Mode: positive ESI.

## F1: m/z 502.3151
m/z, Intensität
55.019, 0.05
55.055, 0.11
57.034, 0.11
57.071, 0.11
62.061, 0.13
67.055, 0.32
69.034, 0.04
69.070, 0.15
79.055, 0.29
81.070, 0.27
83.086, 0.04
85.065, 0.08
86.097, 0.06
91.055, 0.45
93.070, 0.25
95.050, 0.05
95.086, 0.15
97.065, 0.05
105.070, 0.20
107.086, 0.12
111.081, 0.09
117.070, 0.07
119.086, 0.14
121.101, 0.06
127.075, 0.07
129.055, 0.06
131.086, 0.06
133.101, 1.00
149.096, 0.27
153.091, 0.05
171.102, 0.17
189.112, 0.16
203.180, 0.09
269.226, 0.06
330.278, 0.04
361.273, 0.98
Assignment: Composition C29H44NO6+; not identified further. (p = 0.95). tR 3.2 min.
Assigned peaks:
- m/z 55.019 C3H3O+
- m/z 55.055 C4H7+
- m/z 57.034 C3H5O+
- m/z 57.071 C4H9+
- m/z 67.055 C5H7+
- m/z 69.034 C4H5O+
- m/z 69.070 C5H9+
- m/z 79.055 C6H7+
- m/z 81.070 C6H9+
- m/z 83.086 C6H11+
- m/z 85.065 C5H9O+
- m/z 91.055 C7H7+
- m/z 93.070 C7H9+
- m/z 95.050 C6H7O+
- m/z 95.086 C7H11+
- m/z 97.065 C6H9O+
- m/z 105.070 C8H9+
- m/z 107.086 C8H11+
- m/z 111.081 C7H11O+
- m/z 117.070 C9H9+
- m/z 119.086 C9H11+
- m/z 121.101 C9H13+
- m/z 127.075 C7H11O2+
- m/z 129.055 C6H9O3+
- m/z 131.086 C10H11+
- m/z 133.101 C10H13+
- m/z 149.096 C10H13O+
- m/z 153.091 C9H13O2+
- m/z 171.102 C9H15O3+
- m/z 189.112 C9H17O4+
- m/z 203.180 C15H23+
- m/z 361.273 C23H37O3+

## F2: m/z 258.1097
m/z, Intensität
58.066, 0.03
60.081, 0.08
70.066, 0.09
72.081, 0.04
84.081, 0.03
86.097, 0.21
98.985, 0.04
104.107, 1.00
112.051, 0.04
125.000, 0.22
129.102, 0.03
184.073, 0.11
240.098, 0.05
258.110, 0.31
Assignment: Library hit: Glycero-3-phosphocholine; C8H20NO6P; [M+H]+; C[N+](C)(C)CCOP(=O)([O-])OCC(O)CO. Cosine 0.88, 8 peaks. tR 0.9 min.
Assigned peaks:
- m/z 58.066 C3H8N+
- m/z 60.081 C3H10N+
- m/z 86.097 C5H12N+
- m/z 98.985 H4O4P+
- m/z 104.107 C5H14NO+
- m/z 125.000 C2H6O4P+
- m/z 184.073 C5H15NO4P+ (loss of C3H6O2)
- m/z 258.110 precursor

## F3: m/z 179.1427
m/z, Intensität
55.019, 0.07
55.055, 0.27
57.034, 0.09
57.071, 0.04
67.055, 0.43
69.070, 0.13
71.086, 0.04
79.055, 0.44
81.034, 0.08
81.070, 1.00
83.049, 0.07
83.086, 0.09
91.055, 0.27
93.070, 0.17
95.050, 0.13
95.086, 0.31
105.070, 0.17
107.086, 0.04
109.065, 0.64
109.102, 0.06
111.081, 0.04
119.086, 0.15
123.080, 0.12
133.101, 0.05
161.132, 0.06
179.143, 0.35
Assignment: Composition C12H19O+; not identified further. (p = 1.00). tR 3.0 min.
Assigned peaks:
- m/z 55.019 C3H3O+
- m/z 55.055 C4H7+
- m/z 57.034 C3H5O+
- m/z 57.071 C4H9+
- m/z 67.055 C5H7+
- m/z 69.070 C5H9+
- m/z 79.055 C6H7+
- m/z 81.034 C5H5O+ (loss of C7H14)
- m/z 81.070 C6H9+ (loss of C6H10O)
- m/z 83.049 C5H7O+ (loss of C7H12)
- m/z 83.086 C6H11+ (loss of C6H8O)
- m/z 91.055 C7H7+ (loss of C5H12O)
- m/z 93.070 C7H9+ (loss of C5H10O)
- m/z 95.050 C6H7O+ (loss of C6H12)
- m/z 95.086 C7H11+ (loss of C5H8O)
- m/z 105.070 C8H9+ (loss of C4H10O)
- m/z 107.086 C8H11+ (loss of C4H8O)
- m/z 109.065 C7H9O+ (loss of C5H10)
- m/z 109.102 C8H13+ (loss of C4H6O)
- m/z 119.086 C9H11+ (loss of C3H8O)
- m/z 123.080 C8H11O+ (loss of C4H8)
- m/z 133.101 C10H13+ (loss of C2H6O)
- m/z 161.132 C12H17+ (loss of H2O)
- m/z 179.143 precursor

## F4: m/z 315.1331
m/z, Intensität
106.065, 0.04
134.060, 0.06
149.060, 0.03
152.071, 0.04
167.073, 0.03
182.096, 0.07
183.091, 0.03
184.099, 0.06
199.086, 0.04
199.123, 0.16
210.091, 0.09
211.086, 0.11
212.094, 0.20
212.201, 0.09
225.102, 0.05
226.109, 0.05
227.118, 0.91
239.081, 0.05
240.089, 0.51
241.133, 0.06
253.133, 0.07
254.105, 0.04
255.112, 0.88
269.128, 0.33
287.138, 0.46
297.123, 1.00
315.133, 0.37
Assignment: Ion C17H19N2O4+, likely [M+H]+ of C17H18N2O4; structure open. (p = 0.95). tR 2.6 min.
Assigned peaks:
- m/z 106.065 C7H8N+
- m/z 134.060 C8H8NO+
- m/z 182.096 C13H12N+
- m/z 199.123 C13H15N2+
- m/z 210.091 C14H12NO+
- m/z 212.094 C13H12N2O+•
- m/z 225.102 C14H13N2O+ (loss of C3H6O3)
- m/z 226.109 C11H16NO4+ (loss of C6H3N)
- m/z 227.118 C14H15N2O+ (loss of C3H4O3)
- m/z 239.081 C14H11N2O2+ (loss of C3H8O2)
- m/z 240.089 C14H12N2O2+•
- m/z 241.133 C15H17N2O+ (loss of C2H2O3)
- m/z 253.133 C16H17N2O+ (loss of CH2O3)
- m/z 255.112 C15H15N2O2+ (loss of C2H4O2)
- m/z 269.128 C16H17N2O2+ (loss of CH2O2)
- m/z 287.138 C16H19N2O3+ (loss of CO)
- m/z 297.123 C17H17N2O3+ (loss of H2O)
- m/z 315.133 precursor

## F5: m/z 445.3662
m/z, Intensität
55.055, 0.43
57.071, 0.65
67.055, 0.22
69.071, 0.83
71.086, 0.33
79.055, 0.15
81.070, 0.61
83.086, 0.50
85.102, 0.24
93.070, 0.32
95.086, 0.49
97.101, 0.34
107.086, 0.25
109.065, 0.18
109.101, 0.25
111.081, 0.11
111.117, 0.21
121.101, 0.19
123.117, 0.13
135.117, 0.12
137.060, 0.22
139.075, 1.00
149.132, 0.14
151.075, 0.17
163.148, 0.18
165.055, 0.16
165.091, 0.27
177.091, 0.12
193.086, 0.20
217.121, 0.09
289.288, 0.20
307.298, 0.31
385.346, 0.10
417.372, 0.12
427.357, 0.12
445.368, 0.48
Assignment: Composition C29H49O3+; not identified further. (p = 0.98). tR 3.6 min.
Assigned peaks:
- m/z 55.055 C4H7+
- m/z 57.071 C4H9+
- m/z 67.055 C5H7+
- m/z 69.071 C5H9+
- m/z 71.086 C5H11+
- m/z 79.055 C6H7+
- m/z 81.070 C6H9+
- m/z 83.086 C6H11+
- m/z 85.102 C6H13+
- m/z 93.070 C7H9+
- m/z 95.086 C7H11+
- m/z 97.101 C7H13+
- m/z 107.086 C8H11+
- m/z 109.065 C7H9O+
- m/z 109.101 C8H13+
- m/z 111.081 C7H11O+
- m/z 111.117 C8H15+
- m/z 121.101 C9H13+
- m/z 123.117 C9H15+
- m/z 135.117 C10H15+
- m/z 137.060 C8H9O2+
- m/z 139.075 C8H11O2+
- m/z 149.132 C11H17+
- m/z 151.075 C9H11O2+
- m/z 163.148 C12H19+
- m/z 165.055 C9H9O3+
- m/z 165.091 C10H13O2+
- m/z 177.091 C11H13O2+
- m/z 193.086 C11H13O3+
- m/z 385.346 C27H45O+ (loss of C2H4O2)
- m/z 417.372 C28H49O2+ (loss of CO)
- m/z 427.357 C29H47O2+ (loss of H2O)
- m/z 445.368 precursor

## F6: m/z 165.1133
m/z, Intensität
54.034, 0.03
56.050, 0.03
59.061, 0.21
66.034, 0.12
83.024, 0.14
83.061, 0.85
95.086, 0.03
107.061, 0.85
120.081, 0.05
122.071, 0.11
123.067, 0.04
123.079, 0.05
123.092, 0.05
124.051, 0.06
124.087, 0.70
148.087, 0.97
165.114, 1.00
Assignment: Composition C8H13N4+; not identified further. (p = 1.00). tR 5.6 min.
Assigned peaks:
- m/z 59.061 C2H7N2+
- m/z 66.034 C4H4N+ (loss of C4H9N3)
- m/z 83.061 C4H7N2+ (loss of C4H6N2)
- m/z 107.061 C6H7N2+ (loss of C2H6N2)
- m/z 122.071 C6H8N3+ (loss of C2H5N)
- m/z 123.092 C7H11N2+ (loss of CH2N2)
- m/z 124.087 C6H10N3+ (loss of C2H3N)
- m/z 148.087 C8H10N3+ (loss of NH3)
- m/z 165.114 precursor

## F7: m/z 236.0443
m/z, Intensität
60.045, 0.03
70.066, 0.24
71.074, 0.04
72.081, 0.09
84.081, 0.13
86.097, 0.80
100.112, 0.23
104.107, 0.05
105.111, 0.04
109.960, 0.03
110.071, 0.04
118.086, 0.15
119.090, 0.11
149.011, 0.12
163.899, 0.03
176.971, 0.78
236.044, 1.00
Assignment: Composition C6H16KNO4P+; not identified further. Another ion of the same compound would help confirm this. (p = 0.91). tR 0.3 min.
Assigned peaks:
- m/z 70.066 C4H8N+
- m/z 72.081 C4H10N+
- m/z 84.081 C5H10N+
- m/z 86.097 C5H12N+
- m/z 100.112 C6H14N+
- m/z 104.107 C5H14NO+
- m/z 176.971 C3H7KO4P+ (loss of C3H9N)
- m/z 236.044 precursor

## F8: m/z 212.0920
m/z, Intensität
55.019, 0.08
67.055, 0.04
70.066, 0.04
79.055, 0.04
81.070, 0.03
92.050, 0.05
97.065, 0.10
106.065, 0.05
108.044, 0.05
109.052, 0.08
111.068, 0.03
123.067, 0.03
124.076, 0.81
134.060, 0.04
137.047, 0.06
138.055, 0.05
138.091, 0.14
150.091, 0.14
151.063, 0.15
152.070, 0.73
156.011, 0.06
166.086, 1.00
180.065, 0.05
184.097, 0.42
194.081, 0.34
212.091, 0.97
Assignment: Ion C10H14NO4+, likely [M+H]+ of C10H13NO4; structure open. (p = 0.87). tR 2.4 min.
Assigned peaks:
- m/z 55.019 C3H3O+
- m/z 70.066 C4H8N+
- m/z 92.050 C6H6N+
- m/z 97.065 C6H9O+
- m/z 106.065 C7H8N+
- m/z 108.044 C6H6NO+
- m/z 124.076 C7H10NO+ (loss of C3H4O3)
- m/z 134.060 C8H8NO+ (loss of C2H6O3)
- m/z 138.055 C7H8NO2+ (loss of C3H6O2)
- m/z 138.091 C8H12NO+ (loss of C2H2O3)
- m/z 150.091 C9H12NO+ (loss of CH2O3)
- m/z 151.063 C8H9NO2+•
- m/z 152.070 C8H10NO2+ (loss of C2H4O2)
- m/z 166.086 C9H12NO2+ (loss of CH2O2)
- m/z 180.065 C9H10NO3+ (loss of CH4O)
- m/z 184.097 C9H14NO3+ (loss of CO)
- m/z 194.081 C10H12NO3+ (loss of H2O)
- m/z 212.091 precursor

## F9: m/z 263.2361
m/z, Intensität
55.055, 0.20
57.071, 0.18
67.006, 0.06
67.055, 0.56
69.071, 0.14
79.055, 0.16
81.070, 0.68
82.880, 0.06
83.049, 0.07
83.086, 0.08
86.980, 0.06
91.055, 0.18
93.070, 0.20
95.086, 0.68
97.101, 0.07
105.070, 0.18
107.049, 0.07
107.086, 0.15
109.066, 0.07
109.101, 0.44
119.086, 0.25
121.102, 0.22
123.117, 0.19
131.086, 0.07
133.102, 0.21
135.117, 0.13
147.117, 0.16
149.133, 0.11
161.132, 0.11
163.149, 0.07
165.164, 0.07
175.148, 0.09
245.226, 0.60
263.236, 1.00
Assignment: Composition C18H31O+; not identified further. Likely class: Fatty Acyls. (p = 1.00). tR 0.1 min.
Assigned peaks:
- m/z 55.055 C4H7+
- m/z 57.071 C4H9+
- m/z 67.055 C5H7+
- m/z 69.071 C5H9+
- m/z 79.055 C6H7+
- m/z 81.070 C6H9+
- m/z 83.049 C5H7O+
- m/z 83.086 C6H11+
- m/z 91.055 C7H7+
- m/z 93.070 C7H9+
- m/z 95.086 C7H11+
- m/z 97.101 C7H13+
- m/z 105.070 C8H9+
- m/z 107.049 C7H7O+
- m/z 107.086 C8H11+
- m/z 109.066 C7H9O+
- m/z 109.101 C8H13+
- m/z 119.086 C9H11+
- m/z 121.102 C9H13+
- m/z 123.117 C9H15+
- m/z 131.086 C10H11+
- m/z 133.102 C10H13+
- m/z 135.117 C10H15+
- m/z 147.117 C11H15+
- m/z 149.133 C11H17+
- m/z 161.132 C12H17+
- m/z 163.149 C12H19+
- m/z 165.164 C12H21+ (loss of C6H10O)
- m/z 175.148 C13H19+ (loss of C5H12O)
- m/z 245.226 C18H29+ (loss of H2O)
- m/z 263.236 precursor

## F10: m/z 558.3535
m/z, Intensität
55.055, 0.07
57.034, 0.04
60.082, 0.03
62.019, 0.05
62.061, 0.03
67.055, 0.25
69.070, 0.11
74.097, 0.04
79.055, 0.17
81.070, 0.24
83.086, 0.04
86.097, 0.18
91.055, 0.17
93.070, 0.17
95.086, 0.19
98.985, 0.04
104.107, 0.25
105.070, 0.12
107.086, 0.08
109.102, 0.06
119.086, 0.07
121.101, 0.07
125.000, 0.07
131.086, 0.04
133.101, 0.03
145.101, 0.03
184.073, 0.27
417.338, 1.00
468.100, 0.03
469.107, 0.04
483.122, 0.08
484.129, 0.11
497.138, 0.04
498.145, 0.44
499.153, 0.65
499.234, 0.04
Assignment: Composition C29H53NO7P+; not identified further. (p = 0.98). tR 3.0 min.
Assigned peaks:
- m/z 55.055 C4H7+
- m/z 57.034 C3H5O+
- m/z 67.055 C5H7+
- m/z 69.070 C5H9+
- m/z 79.055 C6H7+
- m/z 81.070 C6H9+
- m/z 83.086 C6H11+
- m/z 86.097 C5H12N+
- m/z 91.055 C7H7+
- m/z 93.070 C7H9+
- m/z 95.086 C7H11+
- m/z 104.107 C5H14NO+
- m/z 105.070 C8H9+
- m/z 107.086 C8H11+
- m/z 109.102 C8H13+
- m/z 119.086 C9H11+
- m/z 121.101 C9H13+
- m/z 125.000 C2H6O4P+
- m/z 131.086 C10H11+
- m/z 184.073 C5H15NO4P+
- m/z 417.338 C27H45O3+

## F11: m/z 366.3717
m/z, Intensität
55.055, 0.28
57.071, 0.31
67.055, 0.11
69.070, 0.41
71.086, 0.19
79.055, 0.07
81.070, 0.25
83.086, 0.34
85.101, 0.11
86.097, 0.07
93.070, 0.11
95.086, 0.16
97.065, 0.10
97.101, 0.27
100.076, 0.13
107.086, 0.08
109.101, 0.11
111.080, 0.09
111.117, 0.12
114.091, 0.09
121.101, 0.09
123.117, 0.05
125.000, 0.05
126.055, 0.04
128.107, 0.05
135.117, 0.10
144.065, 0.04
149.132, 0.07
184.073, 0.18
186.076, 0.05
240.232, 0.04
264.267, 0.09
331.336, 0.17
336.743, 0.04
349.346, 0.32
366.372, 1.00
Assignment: Level 3: related to FA 18:1 amide, with +C6H12 (+84.0939 Da). That gives C24H47NO ([M+H]+). Most simply C6H12 more (longer chain), position undetermined. The scaffold is a hypothesis. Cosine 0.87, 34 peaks. tR 3.7 min.
Assigned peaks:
- m/z 55.055 C4H7+
- m/z 57.071 C4H9+
- m/z 67.055 C5H7+
- m/z 69.070 C5H9+
- m/z 71.086 C5H11+
- m/z 79.055 C6H7+
- m/z 81.070 C6H9+
- m/z 83.086 C6H11+
- m/z 85.101 C6H13+
- m/z 93.070 C7H9+
- m/z 95.086 C7H11+
- m/z 97.065 C6H9O+
- m/z 97.101 C7H13+
- m/z 100.076 C5H10NO+
- m/z 107.086 C8H11+
- m/z 109.101 C8H13+
- m/z 111.080 C7H11O+
- m/z 111.117 C8H15+
- m/z 114.091 C6H12NO+
- m/z 121.101 C9H13+
- m/z 123.117 C9H15+
- m/z 128.107 C7H14NO+
- m/z 135.117 C10H15+
- m/z 149.132 C11H17+
- m/z 240.232 C15H30NO+
- m/z 331.336 C24H43+ (loss of H2O + NH3)
- m/z 349.346 C24H45O+ (loss of NH3)
- m/z 366.372 precursor

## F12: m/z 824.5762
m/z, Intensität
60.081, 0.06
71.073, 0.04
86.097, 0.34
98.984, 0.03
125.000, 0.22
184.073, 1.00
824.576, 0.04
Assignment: Composition C44H84NNaO9P+; not identified further. Another ion of the same compound would help confirm this. (p = 0.96). tR 3.5 min.
Assigned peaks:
- m/z 60.081 C3H10N+
- m/z 86.097 C5H12N+
- m/z 824.576 precursor

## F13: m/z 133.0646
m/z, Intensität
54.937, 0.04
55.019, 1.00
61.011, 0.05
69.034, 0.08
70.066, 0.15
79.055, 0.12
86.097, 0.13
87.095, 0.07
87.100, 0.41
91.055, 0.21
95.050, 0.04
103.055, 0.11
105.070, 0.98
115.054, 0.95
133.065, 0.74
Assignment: Putatively cinnamaldehyde (C9H8O, [M+H]+): O=CC=Cc1ccccc1 No standard was run, so an isomer is possible. (Cinnamaldehydes). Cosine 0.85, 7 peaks. tR 0.2 min.
Assigned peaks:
- m/z 55.019 C3H3O+ (loss of C6H6)
- m/z 79.055 C6H7+ (loss of C3H2O)
- m/z 91.055 C7H7+ benzyl/tropylium
- m/z 95.050 C6H7O+ (loss of C3H2)
- m/z 103.055 C8H7+ (loss of CH2O)
- m/z 105.070 C8H9+ (loss of CO)
- m/z 115.054 C9H7+ (loss of H2O)
- m/z 133.065 precursor

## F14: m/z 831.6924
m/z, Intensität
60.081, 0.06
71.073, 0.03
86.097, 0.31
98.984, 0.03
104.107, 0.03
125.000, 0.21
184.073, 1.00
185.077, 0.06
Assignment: Composition C47H96N2O7P+; not identified further. Another ion of the same compound would help confirm this. (p = 0.94). tR 3.4 min.
Assigned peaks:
- m/z 60.081 C3H10N+
- m/z 86.097 C5H12N+
- m/z 125.000 C2H6O4P+
- m/z 184.073 C5H15NO4P+

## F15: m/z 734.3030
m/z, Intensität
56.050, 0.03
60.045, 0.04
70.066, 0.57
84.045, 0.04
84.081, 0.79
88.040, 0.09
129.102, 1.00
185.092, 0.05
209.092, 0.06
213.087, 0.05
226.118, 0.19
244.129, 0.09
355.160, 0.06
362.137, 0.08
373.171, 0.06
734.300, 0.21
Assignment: Composition C29H48N7O13S+; not identified further. Likely class: Polypeptides. (p = 0.95). tR 2.1 min.
Assigned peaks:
- m/z 60.045 C2H6NO+
- m/z 70.066 C4H8N+
- m/z 84.081 C5H10N+
- m/z 88.040 C3H6NO2+
- m/z 129.102 C6H13N2O+
- m/z 185.092 C8H13N2O3+
- m/z 213.087 C9H13N2O4+
- m/z 226.118 C10H16N3O3+
- m/z 734.300 precursor

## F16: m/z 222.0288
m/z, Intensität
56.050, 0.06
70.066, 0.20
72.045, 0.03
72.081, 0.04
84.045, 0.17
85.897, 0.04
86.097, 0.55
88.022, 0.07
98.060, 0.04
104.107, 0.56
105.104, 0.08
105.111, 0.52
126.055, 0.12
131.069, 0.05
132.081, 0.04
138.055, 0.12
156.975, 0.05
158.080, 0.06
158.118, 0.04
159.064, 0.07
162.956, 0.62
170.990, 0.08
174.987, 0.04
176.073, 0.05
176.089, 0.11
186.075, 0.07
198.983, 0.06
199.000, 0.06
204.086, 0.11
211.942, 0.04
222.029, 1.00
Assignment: Composition C5H14KNO4P+; not identified further. Another ion of the same compound would help confirm this. (p = 0.96). tR 0.5 min.
Assigned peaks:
- m/z 56.050 C3H6N+
- m/z 70.066 C4H8N+
- m/z 72.045 C3H6NO+
- m/z 72.081 C4H10N+
- m/z 84.045 C4H6NO+
- m/z 86.097 C5H12N+
- m/z 98.060 C5H8NO+
- m/z 104.107 C5H14NO+
- m/z 162.956 C2H5KO4P+ (loss of C3H9N)
- m/z 222.029 precursor

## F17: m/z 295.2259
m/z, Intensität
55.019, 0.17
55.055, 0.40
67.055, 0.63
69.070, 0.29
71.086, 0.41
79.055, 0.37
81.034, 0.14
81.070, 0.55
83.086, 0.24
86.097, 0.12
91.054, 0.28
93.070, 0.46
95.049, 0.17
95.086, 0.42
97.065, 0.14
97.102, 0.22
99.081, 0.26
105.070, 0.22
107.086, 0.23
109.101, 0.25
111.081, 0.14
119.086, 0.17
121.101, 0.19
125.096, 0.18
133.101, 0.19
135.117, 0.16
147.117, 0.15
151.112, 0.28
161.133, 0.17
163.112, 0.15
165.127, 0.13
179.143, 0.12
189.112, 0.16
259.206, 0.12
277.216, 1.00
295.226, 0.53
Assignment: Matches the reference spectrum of FA 18:3;O: C18H30O3, ion [M+H]+. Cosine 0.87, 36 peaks. tR 2.6 min.
Assigned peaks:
- m/z 55.055 C4H7+
- m/z 67.055 C5H7+
- m/z 69.070 C5H9+
- m/z 71.086 C5H11+
- m/z 79.055 C6H7+
- m/z 81.034 C5H5O+
- m/z 81.070 C6H9+
- m/z 83.086 C6H11+
- m/z 91.054 C7H7+
- m/z 93.070 C7H9+
- m/z 95.049 C6H7O+
- m/z 95.086 C7H11+
- m/z 97.065 C6H9O+
- m/z 97.102 C7H13+
- m/z 99.081 C6H11O+
- m/z 105.070 C8H9+
- m/z 107.086 C8H11+
- m/z 109.101 C8H13+
- m/z 119.086 C9H11+
- m/z 121.101 C9H13+
- m/z 125.096 C8H13O+
- m/z 133.101 C10H13+
- m/z 135.117 C10H15+
- m/z 147.117 C11H15+
- m/z 151.112 C10H15O+
- m/z 161.133 C12H17+
- m/z 163.112 C11H15O+
- m/z 165.127 C11H17O+
- m/z 179.143 C12H19O+
- m/z 277.216 C18H29O2+ (loss of H2O)
- m/z 295.226 precursor

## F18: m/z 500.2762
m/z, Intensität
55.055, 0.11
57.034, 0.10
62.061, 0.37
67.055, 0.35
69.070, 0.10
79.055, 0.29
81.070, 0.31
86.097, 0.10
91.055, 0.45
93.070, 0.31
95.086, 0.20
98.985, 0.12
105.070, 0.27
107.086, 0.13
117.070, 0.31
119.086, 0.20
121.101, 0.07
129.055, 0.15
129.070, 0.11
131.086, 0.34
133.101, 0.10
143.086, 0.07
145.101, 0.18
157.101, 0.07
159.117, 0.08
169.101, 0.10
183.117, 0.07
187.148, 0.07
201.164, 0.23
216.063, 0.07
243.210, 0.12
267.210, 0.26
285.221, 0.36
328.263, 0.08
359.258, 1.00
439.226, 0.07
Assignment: Tentative: LPE 20:5 (C25H42NO7P, [M+H]+). Double-bond position and branching are not determined. Compound class: lysophosphatidylethanolamine. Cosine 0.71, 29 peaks. tR 2.7 min.
Assigned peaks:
- m/z 79.055 C6H7+
- m/z 81.070 C6H9+
- m/z 91.055 C7H7+
- m/z 93.070 C7H9+
- m/z 95.086 C7H11+
- m/z 98.985 H4O4P+
- m/z 107.086 C8H11+
- m/z 117.070 C9H9+
- m/z 119.086 C9H11+
- m/z 121.101 C9H13+
- m/z 129.055 C6H9O3+
- m/z 131.086 C10H11+
- m/z 133.101 C10H13+
- m/z 143.086 C11H11+
- m/z 145.101 C11H13+
- m/z 157.101 C12H13+
- m/z 159.117 C12H15+
- m/z 169.101 C13H13+
- m/z 187.148 C14H19+
- m/z 201.164 C15H21+
- m/z 267.210 C20H27+
- m/z 328.263 C22H34NO+
- m/z 359.258 C23H35O3+

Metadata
Organism or sample type: Golden Syrian hamster
Instrument: Q Exactive Plus
Study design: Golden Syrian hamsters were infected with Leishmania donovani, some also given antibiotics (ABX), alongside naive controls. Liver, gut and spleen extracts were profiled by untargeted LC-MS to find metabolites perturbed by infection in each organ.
Health: infected with Leishmania donovani
Treatment: antibiotics
Method: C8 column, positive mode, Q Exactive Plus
Material: spleen
Study: Leishmania-8-13-2020-Hamster-liver-gut-spleen-positive
